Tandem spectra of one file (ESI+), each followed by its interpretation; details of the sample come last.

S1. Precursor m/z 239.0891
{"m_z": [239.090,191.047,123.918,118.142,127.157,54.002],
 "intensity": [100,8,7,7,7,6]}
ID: Unassigned. Retention 26.5 min.

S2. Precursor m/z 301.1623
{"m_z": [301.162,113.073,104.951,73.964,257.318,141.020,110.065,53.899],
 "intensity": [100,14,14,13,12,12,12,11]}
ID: No confident match or formula. Retention 26.1 min.

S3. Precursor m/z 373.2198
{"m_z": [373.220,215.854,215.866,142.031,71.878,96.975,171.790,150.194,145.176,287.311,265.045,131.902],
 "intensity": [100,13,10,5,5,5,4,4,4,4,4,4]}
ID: Unknown. Retention 26.1 min.

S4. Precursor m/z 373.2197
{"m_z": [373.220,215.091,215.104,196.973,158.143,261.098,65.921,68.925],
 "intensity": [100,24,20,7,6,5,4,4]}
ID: Unknown. Retention 26.4 min.

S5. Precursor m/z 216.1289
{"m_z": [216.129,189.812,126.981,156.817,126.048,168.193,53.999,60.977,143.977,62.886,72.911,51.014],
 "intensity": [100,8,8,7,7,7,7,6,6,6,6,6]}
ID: No annotation. Retention 26.6 min.

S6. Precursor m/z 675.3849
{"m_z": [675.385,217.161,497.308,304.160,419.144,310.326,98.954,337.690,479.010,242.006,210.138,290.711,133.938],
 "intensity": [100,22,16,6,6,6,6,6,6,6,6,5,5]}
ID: Unknown. Retention 26.5 min.

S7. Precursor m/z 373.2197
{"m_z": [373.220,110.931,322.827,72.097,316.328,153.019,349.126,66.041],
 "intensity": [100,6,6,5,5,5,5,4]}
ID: Unknown. Retention 26.8 min.

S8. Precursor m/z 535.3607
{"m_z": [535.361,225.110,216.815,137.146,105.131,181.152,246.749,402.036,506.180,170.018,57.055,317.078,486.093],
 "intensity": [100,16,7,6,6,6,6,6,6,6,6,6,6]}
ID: Unknown. Retention 26.7 min.

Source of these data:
Source given for the study: environmental samples
Material: algae extract
Method: laboratory 24
Extract: PPL solid-phase extraction
Project: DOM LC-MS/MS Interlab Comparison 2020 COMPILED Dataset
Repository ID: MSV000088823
